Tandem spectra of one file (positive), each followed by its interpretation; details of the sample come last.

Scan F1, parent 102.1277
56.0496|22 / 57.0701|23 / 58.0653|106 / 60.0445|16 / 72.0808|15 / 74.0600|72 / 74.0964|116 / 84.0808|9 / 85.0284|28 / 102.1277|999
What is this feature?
Peaks explained: 74.0964 C4H12N+, 72.0808 C4H10N+, 58.0653 C3H8N+, 57.0701 C4H9+. Composition C6H16N+; not identified further. Likely class: Organonitrogen compounds. Possibly formed in the source. RT = 10.8 min

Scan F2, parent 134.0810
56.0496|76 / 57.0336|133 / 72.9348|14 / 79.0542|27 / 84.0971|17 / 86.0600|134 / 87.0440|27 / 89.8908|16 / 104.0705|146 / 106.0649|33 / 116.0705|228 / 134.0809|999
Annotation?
Unassigned. RT = 11.1 min

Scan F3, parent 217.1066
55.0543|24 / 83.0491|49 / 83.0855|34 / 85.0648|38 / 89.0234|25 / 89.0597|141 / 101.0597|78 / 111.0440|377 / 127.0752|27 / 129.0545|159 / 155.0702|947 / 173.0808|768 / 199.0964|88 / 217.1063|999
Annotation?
Composition C10H17O5+; not identified further. RT = 11.5 min

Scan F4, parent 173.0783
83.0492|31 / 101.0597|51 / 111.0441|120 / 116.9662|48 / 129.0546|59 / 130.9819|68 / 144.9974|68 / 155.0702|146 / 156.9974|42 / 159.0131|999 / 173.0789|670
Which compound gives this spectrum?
No confident match or formula. RT = 11.7 min

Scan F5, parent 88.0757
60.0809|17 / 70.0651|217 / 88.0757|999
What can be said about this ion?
Ion C4H10NO+, likely [M+H]+ of C4H9NO; structure open. RT = 12.2 min.
Chance of each structure for C4H9NO [M+H]+: 0.04 Isobutyramide, CC(C)C(N)=O | 0.04 2-(1-Aziridinyl)ethanol, OCCN1CC1 | 0.03 pyrrolidin-3-ol, OC1CCNC1 | 0.89 other

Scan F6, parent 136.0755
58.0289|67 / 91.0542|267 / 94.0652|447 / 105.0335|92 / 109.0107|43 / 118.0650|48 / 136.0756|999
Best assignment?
Composition C8H10NO+; not identified further. RT = 12.5 min

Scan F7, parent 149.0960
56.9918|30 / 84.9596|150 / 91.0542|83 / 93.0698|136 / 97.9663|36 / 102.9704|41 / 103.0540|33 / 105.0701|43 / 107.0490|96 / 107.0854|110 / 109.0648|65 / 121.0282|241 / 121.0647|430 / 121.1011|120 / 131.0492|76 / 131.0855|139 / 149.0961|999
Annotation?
Composition C10H13O+; not identified further. RT = 12.6 min

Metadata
Acquired on: Q Exactive HF
Study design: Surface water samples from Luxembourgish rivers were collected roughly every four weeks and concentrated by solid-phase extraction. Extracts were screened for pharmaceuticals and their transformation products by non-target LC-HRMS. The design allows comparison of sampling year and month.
Setting: river, Luxembourg monitoring
Material: river surface water
Method: LC-HRMS Q Exactive HF, positive mode
Extract: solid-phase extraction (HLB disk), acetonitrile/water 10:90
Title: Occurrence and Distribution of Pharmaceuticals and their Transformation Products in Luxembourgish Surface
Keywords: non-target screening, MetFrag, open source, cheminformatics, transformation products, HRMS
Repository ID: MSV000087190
